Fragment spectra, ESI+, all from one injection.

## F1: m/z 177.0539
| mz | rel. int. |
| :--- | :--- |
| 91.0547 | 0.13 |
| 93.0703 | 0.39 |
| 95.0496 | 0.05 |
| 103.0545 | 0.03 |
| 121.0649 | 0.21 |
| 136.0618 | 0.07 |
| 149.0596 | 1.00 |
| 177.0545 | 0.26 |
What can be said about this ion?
Composition C10H9O3+; not identified further. It comes off at 42 s.
Peaks: 177.0545 = C10H9O3+ precursor; 149.0596 = C9H9O2+ (loss of CO); 121.0649 = C8H9O+ (loss of C2O2); 95.0496 = C6H7O+ (loss of C4H2O2); 93.0703 = C7H9+ (loss of C3O3); 91.0547 = C7H7+ (loss of C3H2O3)

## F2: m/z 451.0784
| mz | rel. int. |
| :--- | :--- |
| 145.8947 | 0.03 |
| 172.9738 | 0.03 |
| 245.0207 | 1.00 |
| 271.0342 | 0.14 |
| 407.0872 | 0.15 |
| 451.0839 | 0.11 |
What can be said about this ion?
Composition C22H20KO8+; not identified further. This ion alone may not settle the call. It comes off at 43 s.
Peaks: 451.0839 = C22H20KO8+ precursor; 245.0207 = C11H10KO4+

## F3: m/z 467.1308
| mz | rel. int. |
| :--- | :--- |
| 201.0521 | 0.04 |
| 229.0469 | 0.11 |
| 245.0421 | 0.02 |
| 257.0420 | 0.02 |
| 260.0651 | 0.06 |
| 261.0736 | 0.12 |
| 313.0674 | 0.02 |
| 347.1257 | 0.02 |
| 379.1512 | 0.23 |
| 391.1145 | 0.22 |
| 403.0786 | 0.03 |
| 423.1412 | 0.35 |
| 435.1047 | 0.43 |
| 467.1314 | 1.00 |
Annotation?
Composition C23H24NaO9+; not identified further. May be an in-source fragment. It comes off at 45 s.
Peaks: 467.1314 = C23H24NaO9+ precursor; 435.1047 = C22H20NaO8+ (loss of CH4O); 423.1412 = C22H24NaO7+ (loss of CO2); 379.1512 = C21H24NaO5+ (loss of C2O4); 347.1257 = C20H20NaO4+; 261.0736 = C12H14NaO5+; 257.0420 = C12H10NaO5+; 245.0421 = C11H10NaO5+; 229.0469 = C11H10NaO4+; 201.0521 = C10H10NaO3+

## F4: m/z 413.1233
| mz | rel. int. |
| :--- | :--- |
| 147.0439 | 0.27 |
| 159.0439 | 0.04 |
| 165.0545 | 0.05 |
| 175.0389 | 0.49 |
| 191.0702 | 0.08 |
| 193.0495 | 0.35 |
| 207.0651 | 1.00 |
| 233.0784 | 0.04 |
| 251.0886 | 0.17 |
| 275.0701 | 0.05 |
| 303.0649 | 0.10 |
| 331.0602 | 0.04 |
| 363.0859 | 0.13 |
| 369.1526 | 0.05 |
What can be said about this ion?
Composition C22H21O8+; not identified further. It comes off at 45 s.
Peaks: 363.0859 = C21H15O6+ (loss of CH6O2); 303.0649 = C19H11O4+; 275.0701 = C18H11O3+; 207.0651 = C11H11O4+; 193.0495 = C10H9O4+; 191.0702 = C11H11O3+; 175.0389 = C10H7O3+; 165.0545 = C9H9O3+; 159.0439 = C10H7O2+; 147.0439 = C9H7O2+

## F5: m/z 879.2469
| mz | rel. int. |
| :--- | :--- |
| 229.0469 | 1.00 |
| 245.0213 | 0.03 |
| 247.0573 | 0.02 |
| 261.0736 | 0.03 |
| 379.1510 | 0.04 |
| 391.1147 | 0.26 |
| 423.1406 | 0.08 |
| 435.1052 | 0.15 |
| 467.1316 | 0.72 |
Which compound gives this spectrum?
Not annotated. It comes off at 45 s.

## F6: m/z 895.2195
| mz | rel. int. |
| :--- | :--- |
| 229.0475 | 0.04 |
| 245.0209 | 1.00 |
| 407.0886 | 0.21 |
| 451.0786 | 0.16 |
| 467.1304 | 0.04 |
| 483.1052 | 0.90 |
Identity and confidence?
Unassigned. It comes off at 45 s.

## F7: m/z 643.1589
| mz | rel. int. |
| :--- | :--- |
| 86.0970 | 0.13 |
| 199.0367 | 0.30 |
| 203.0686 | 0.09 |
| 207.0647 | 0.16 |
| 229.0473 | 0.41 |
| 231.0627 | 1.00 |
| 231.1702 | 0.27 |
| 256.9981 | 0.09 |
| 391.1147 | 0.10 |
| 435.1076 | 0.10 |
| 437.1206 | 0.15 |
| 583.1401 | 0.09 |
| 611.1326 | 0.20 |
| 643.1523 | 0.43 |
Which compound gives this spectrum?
Unassigned. It comes off at 47 s.

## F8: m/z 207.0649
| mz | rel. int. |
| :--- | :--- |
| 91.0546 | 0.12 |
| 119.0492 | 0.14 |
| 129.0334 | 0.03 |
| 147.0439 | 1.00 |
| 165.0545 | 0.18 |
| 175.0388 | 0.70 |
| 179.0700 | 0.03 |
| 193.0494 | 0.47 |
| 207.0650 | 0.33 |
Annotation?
Composition C11H11O4+; not identified further. It comes off at 47 s.
Peaks: 207.0650 = C11H11O4+ precursor; 193.0494 = C10H9O4+ (loss of CH2); 175.0388 = C10H7O3+ (loss of CH4O); 165.0545 = C9H9O3+ (loss of C2H2O); 147.0439 = C9H7O2+ (loss of C2H4O2); 119.0492 = C8H7O+ (loss of C3H4O3); 91.0546 = C7H7+

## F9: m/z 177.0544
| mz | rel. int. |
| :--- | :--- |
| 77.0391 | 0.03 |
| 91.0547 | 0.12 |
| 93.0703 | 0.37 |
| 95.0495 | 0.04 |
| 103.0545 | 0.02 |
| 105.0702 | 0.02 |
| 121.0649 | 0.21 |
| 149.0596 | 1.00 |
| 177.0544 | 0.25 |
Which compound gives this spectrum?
Composition C10H9O3+; not identified further. It comes off at 47 s.
Peaks: 177.0544 = C10H9O3+ precursor; 149.0596 = C9H9O2+ (loss of CO); 121.0649 = C8H9O+ (loss of C2O2); 93.0703 = C7H9+ (loss of C3O3); 91.0547 = C7H7+ (loss of C3H2O3)

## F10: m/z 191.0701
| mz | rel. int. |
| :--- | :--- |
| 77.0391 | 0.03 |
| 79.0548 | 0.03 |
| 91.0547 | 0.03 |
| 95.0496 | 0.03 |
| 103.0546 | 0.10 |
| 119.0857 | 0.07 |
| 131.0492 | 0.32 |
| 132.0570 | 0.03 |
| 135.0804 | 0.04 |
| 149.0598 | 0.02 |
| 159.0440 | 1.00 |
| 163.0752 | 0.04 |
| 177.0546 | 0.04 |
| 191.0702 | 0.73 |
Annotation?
Composition C11H11O3+; not identified further. It comes off at 49 s.
Peaks: 191.0702 = C11H11O3+ precursor; 163.0752 = C10H11O2+ (loss of CO); 159.0440 = C10H7O2+ (loss of CH4O); 131.0492 = C9H7O+ (loss of C2H4O2); 119.0857 = C9H11+ (loss of C2O3); 103.0546 = C8H7+ (loss of C3H4O3)

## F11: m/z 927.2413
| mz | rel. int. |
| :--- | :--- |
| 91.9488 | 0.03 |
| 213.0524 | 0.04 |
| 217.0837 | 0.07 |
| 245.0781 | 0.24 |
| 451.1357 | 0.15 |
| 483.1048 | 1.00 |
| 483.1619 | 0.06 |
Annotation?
No confident match or formula. It comes off at 50 s.

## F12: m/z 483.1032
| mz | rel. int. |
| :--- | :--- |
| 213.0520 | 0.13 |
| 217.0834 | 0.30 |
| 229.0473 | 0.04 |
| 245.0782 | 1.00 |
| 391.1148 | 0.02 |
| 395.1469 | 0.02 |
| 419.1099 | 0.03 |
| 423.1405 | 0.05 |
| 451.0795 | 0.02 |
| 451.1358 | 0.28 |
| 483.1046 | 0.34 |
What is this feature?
Unassigned. It comes off at 51 s.

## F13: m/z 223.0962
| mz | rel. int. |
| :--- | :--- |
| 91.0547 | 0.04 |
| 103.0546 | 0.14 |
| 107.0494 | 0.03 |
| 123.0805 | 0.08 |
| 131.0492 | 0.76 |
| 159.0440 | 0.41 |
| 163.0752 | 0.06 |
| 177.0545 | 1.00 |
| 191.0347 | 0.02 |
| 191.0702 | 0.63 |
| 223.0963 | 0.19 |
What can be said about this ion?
Composition C12H15O4+; not identified further. It comes off at 52 s.
Peaks: 223.0963 = C12H15O4+ precursor; 191.0702 = C11H11O3+ (loss of CH4O); 177.0545 = C10H9O3+ (loss of C2H6O); 163.0752 = C10H11O2+ (loss of C2H4O2); 159.0440 = C10H7O2+ (loss of C2H8O2); 131.0492 = C9H7O+ (loss of C3H8O3); 123.0805 = C8H11O+; 103.0546 = C8H7+

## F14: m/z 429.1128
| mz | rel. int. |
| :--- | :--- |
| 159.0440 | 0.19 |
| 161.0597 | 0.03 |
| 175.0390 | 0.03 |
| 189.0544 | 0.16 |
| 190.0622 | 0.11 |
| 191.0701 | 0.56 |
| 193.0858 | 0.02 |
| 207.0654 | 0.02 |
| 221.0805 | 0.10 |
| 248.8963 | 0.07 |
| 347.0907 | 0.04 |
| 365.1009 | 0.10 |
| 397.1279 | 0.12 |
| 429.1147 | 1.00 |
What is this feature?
No annotation. It comes off at 52 s.

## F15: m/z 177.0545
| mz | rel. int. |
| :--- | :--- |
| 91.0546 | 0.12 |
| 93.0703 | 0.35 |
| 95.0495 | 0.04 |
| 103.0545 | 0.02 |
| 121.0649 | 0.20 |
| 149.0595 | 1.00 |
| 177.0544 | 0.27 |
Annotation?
Composition C10H9O3+; not identified further. It comes off at 53 s.
Peaks: 177.0544 = C10H9O3+ precursor; 149.0595 = C9H9O2+ (loss of CO); 121.0649 = C8H9O+ (loss of C2O2); 95.0495 = C6H7O+ (loss of C4H2O2); 93.0703 = C7H9+ (loss of C3O3); 91.0546 = C7H7+ (loss of C3H2O3)

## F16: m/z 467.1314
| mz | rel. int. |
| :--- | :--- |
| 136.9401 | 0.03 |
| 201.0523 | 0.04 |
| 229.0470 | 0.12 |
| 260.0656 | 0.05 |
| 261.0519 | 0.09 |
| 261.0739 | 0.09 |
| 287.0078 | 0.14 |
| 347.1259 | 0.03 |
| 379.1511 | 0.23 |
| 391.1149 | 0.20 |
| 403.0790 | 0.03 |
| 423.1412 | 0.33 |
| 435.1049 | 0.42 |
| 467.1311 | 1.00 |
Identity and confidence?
Likely formula C23H24O9 ([M+Na]+, ion C23H24NaO9+). It comes off at 53 s.
Peaks: 467.1311 = C23H24NaO9+ precursor; 435.1049 = C22H20NaO8+ (loss of CH4O); 423.1412 = C22H24NaO7+ (loss of CO2); 391.1149 = C21H20NaO6+ (loss of C2H4O3); 379.1511 = C21H24NaO5+ (loss of C2O4); 347.1259 = C20H20NaO4+; 261.0739 = C12H14NaO5+; 261.0519 = C15H10NaO3+; 260.0656 = C12H13NaO5+•; 229.0470 = C11H10NaO4+; 201.0523 = C10H10NaO3+

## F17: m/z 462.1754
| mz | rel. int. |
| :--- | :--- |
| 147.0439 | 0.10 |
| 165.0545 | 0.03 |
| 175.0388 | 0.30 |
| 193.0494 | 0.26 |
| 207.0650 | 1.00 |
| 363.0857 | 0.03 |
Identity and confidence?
Best ion formula, uncertain: C23H28NO9+. It comes off at 54 s.
Peaks: 207.0650 = C11H11O4+; 193.0494 = C10H9O4+; 175.0388 = C10H7O3+; 147.0439 = C9H7O2+

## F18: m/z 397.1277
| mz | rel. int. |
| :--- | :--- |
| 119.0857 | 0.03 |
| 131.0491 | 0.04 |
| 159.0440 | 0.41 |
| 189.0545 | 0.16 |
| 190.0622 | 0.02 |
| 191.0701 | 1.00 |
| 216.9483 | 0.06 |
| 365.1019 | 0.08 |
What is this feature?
Composition C22H21O7+; not identified further. It comes off at 54 s.
Peaks: 365.1019 = C21H17O6+ (loss of CH4O); 191.0701 = C11H11O3+; 189.0545 = C11H9O3+; 159.0440 = C10H7O2+; 131.0491 = C9H7O+

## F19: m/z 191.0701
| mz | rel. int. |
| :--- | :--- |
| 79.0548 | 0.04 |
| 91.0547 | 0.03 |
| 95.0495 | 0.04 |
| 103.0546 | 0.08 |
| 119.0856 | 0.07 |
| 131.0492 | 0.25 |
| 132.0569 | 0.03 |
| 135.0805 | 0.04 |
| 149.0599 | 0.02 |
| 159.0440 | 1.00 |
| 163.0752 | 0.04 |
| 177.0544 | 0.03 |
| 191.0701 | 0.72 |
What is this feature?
Composition C11H11O3+; not identified further. It comes off at 55 s.
Peaks: 191.0701 = C11H11O3+ precursor; 163.0752 = C10H11O2+ (loss of CO); 159.0440 = C10H7O2+ (loss of CH4O); 135.0805 = C9H11O+ (loss of C2O2); 131.0492 = C9H7O+ (loss of C2H4O2); 119.0856 = C9H11+ (loss of C2O3); 103.0546 = C8H7+ (loss of C3H4O3)

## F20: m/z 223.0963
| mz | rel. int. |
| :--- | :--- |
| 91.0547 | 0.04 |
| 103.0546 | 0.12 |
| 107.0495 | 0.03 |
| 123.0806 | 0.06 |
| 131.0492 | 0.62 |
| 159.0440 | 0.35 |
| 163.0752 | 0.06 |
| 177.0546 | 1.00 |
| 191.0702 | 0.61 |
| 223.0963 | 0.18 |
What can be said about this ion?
Composition C12H15O4+; not identified further. It comes off at 57 s.
Peaks: 223.0963 = C12H15O4+ precursor; 191.0702 = C11H11O3+ (loss of CH4O); 177.0546 = C10H9O3+ (loss of C2H6O); 163.0752 = C10H11O2+ (loss of C2H4O2); 159.0440 = C10H7O2+ (loss of C2H8O2); 131.0492 = C9H7O+ (loss of C3H8O3); 123.0806 = C8H11O+; 103.0546 = C8H7+

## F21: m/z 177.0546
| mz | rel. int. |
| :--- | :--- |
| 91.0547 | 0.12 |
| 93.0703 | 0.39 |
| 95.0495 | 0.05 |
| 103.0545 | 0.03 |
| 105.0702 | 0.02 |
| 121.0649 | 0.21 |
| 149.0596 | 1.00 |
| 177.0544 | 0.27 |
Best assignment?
Composition C10H9O3+; not identified further. Likely class: Benzofurans. It comes off at 59 s.
Peaks: 177.0544 = C10H9O3+ precursor; 149.0596 = C9H9O2+ (loss of CO); 121.0649 = C8H9O+ (loss of C2O2); 95.0495 = C6H7O+ (loss of C4H2O2); 93.0703 = C7H9+ (loss of C3O3); 91.0547 = C7H7+ (loss of C3H2O3)

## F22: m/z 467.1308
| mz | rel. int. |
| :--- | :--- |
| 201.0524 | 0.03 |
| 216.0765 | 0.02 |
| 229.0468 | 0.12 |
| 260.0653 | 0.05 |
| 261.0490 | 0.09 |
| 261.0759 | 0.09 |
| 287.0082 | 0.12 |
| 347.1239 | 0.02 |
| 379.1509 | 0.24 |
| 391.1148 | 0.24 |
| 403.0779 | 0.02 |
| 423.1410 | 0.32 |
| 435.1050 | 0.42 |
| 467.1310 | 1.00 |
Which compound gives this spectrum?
Likely formula C23H24O9 ([M+Na]+, ion C23H24NaO9+). It comes off at 59 s.
Peaks: 467.1310 = C23H24NaO9+ precursor; 435.1050 = C22H20NaO8+ (loss of CH4O); 423.1410 = C22H24NaO7+ (loss of CO2); 391.1148 = C21H20NaO6+ (loss of C2H4O3); 261.0759 = C14H13O5+; 260.0653 = C12H13NaO5+•; 229.0468 = C11H10NaO4+; 201.0524 = C10H10NaO3+

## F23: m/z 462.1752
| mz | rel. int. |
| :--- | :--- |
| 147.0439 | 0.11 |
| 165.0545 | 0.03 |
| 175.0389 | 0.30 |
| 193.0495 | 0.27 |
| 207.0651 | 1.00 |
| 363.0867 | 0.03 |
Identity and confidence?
Best ion formula, uncertain: C23H28NO9+. It comes off at 59 s.
Peaks: 207.0651 = C11H11O4+; 193.0495 = C10H9O4+; 175.0389 = C10H7O3+; 147.0439 = C9H7O2+

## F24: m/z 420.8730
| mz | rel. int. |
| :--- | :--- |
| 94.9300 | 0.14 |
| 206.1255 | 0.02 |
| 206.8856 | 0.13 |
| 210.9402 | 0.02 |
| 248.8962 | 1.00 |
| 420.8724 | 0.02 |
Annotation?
No confident match or formula. It comes off at 60 s.

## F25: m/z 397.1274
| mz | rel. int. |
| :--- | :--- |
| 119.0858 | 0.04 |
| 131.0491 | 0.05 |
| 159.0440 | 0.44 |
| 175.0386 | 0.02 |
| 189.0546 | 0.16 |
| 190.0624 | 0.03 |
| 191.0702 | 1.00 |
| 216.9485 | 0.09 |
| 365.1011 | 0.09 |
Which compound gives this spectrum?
Composition C22H21O7+; not identified further. It comes off at 60 s.
Peaks: 191.0702 = C11H11O3+; 189.0546 = C11H9O3+; 159.0440 = C10H7O2+; 131.0491 = C9H7O+

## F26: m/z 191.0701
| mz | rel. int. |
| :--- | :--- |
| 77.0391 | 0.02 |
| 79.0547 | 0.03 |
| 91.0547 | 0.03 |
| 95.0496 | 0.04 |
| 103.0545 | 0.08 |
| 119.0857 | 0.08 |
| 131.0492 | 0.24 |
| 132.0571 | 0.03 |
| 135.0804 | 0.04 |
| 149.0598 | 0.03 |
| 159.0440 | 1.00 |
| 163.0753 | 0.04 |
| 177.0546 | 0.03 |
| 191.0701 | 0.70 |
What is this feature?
Composition C11H11O3+; not identified further. It comes off at 61 s.
Peaks: 191.0701 = C11H11O3+ precursor; 163.0753 = C10H11O2+ (loss of CO); 159.0440 = C10H7O2+ (loss of CH4O); 135.0804 = C9H11O+ (loss of C2O2); 131.0492 = C9H7O+ (loss of C2H4O2); 119.0857 = C9H11+ (loss of C2O3); 103.0545 = C8H7+ (loss of C3H4O3); 95.0496 = C6H7O+ (loss of C5H4O2)

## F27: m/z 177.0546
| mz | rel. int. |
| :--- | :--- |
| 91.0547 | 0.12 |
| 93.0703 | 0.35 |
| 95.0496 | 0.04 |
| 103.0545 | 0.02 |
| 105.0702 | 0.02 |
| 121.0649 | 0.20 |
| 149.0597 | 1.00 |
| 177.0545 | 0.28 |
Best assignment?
Composition C10H9O3+; not identified further. It comes off at 64 s.
Peaks: 177.0545 = C10H9O3+ precursor; 149.0597 = C9H9O2+ (loss of CO); 121.0649 = C8H9O+ (loss of C2O2); 95.0496 = C6H7O+ (loss of C4H2O2); 93.0703 = C7H9+ (loss of C3O3); 91.0547 = C7H7+ (loss of C3H2O3)

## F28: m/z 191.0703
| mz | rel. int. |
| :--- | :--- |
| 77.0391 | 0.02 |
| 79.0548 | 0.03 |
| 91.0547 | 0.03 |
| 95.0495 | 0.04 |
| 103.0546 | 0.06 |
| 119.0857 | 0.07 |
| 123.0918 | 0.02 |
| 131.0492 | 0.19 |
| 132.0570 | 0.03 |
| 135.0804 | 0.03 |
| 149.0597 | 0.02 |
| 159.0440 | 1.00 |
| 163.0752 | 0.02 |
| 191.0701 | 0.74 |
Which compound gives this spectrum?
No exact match. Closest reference: Sinapyl alcohol, COc1cc(C=CCO)cc(OC)c1O ([M+H-H2O]+ 193.0859), shifted by -2.0157 (-H2). 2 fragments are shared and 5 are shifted. Ion formula C11H11O3+. The formula is firmer than the structure. It comes off at 67 s.
Peaks: 191.0701 = C11H11O3+ precursor; 163.0752 = C10H11O2+ (loss of CO); 159.0440 = C10H7O2+ (loss of CH4O); 149.0597 = C9H9O2+ (loss of C2H2O); 135.0804 = C9H11O+ (loss of C2O2); 131.0492 = C9H7O+ (loss of C2H4O2); 119.0857 = C9H11+ (loss of C2O3); 103.0546 = C8H7+ (loss of C3H4O3); 95.0495 = C6H7O+ (loss of C5H4O2); 91.0547 = C7H7+; 79.0548 = C6H7+; 77.0391 = C6H5+

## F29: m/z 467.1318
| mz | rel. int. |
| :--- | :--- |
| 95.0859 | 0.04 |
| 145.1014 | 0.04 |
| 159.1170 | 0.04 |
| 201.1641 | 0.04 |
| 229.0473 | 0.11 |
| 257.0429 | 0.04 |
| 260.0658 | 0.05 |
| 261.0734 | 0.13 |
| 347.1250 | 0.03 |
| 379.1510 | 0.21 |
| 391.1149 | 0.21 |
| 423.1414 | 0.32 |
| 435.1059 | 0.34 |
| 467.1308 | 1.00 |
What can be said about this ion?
Likely formula C23H24O9 ([M+Na]+, ion C23H24NaO9+). It comes off at 70 s.
Peaks: 467.1308 = C23H24NaO9+ precursor; 435.1059 = C22H20NaO8+ (loss of CH4O); 423.1414 = C22H24NaO7+ (loss of CO2); 391.1149 = C21H20NaO6+ (loss of C2H4O3); 347.1250 = C20H20NaO4+; 261.0734 = C12H14NaO5+; 260.0658 = C12H13NaO5+•; 257.0429 = C12H10NaO5+; 229.0473 = C11H10NaO4+; 201.1641 = C15H21+; 159.1170 = C12H15+; 145.1014 = C11H13+; 95.0859 = C7H11+

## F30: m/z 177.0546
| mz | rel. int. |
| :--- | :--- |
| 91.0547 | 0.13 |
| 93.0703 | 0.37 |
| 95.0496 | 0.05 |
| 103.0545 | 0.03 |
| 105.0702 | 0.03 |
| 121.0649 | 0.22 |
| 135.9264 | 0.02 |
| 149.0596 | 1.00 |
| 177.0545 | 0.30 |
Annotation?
Composition C10H9O3+; not identified further. It comes off at 70 s.
Peaks: 177.0545 = C10H9O3+ precursor; 149.0596 = C9H9O2+ (loss of CO); 121.0649 = C8H9O+ (loss of C2O2); 95.0496 = C6H7O+ (loss of C4H2O2); 93.0703 = C7H9+ (loss of C3O3); 91.0547 = C7H7+ (loss of C3H2O3)

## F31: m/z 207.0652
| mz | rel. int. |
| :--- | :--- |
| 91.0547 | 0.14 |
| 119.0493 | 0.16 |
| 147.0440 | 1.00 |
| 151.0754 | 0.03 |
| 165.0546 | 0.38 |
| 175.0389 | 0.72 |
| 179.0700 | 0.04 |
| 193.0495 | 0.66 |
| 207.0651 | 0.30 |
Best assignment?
Composition C11H11O4+; not identified further. It comes off at 72 s.
Peaks: 207.0651 = C11H11O4+ precursor; 193.0495 = C10H9O4+ (loss of CH2); 179.0700 = C10H11O3+ (loss of CO); 175.0389 = C10H7O3+ (loss of CH4O); 165.0546 = C9H9O3+ (loss of C2H2O); 147.0440 = C9H7O2+ (loss of C2H4O2); 119.0493 = C8H7O+ (loss of C3H4O3); 91.0547 = C7H7+

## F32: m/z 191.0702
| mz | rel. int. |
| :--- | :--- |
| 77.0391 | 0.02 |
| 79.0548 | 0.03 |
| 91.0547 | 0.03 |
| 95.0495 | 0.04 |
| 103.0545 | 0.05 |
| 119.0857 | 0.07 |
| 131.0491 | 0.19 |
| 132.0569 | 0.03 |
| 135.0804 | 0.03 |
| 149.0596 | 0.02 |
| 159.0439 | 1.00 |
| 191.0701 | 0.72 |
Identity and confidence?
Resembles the [M+H-H2O]+ spectrum of Sinapyl alcohol (COc1cc(C=CCO)cc(OC)c1O, m/z 193.0859); the precursor differs by -H2. (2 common, 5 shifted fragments) Ion formula C11H11O3+. Treat the relationship as a lead only. It comes off at 73 s.
Peaks: 191.0701 = C11H11O3+ precursor; 159.0439 = C10H7O2+ (loss of CH4O); 149.0596 = C9H9O2+ (loss of C2H2O); 135.0804 = C9H11O+ (loss of C2O2); 131.0491 = C9H7O+ (loss of C2H4O2); 119.0857 = C9H11+ (loss of C2O3); 103.0545 = C8H7+ (loss of C3H4O3); 95.0495 = C6H7O+ (loss of C5H4O2); 91.0547 = C7H7+; 79.0548 = C6H7+; 77.0391 = C6H5+

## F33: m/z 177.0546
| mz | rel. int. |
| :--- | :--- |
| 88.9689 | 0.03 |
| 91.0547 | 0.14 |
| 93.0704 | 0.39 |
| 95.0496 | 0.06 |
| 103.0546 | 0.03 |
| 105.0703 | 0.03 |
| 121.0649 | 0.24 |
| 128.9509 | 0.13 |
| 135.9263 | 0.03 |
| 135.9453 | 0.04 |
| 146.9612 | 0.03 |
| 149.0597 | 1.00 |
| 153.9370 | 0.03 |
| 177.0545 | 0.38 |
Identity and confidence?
Composition C10H9O3+; not identified further. It comes off at 75 s.
Peaks: 177.0545 = C10H9O3+ precursor; 149.0597 = C9H9O2+ (loss of CO); 121.0649 = C8H9O+ (loss of C2O2); 95.0496 = C6H7O+ (loss of C4H2O2); 93.0704 = C7H9+ (loss of C3O3); 91.0547 = C7H7+ (loss of C3H2O3)

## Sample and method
Source: Stachytarpheta cayennensis
Acquired on: Q Exactive
Sample: material: plant; method: C18 reverse phase, positive mode, Q Exactive; extract: methanol-water (4:1); latitude and longitude as deposited: 21.62 N, 158.01 W
Study: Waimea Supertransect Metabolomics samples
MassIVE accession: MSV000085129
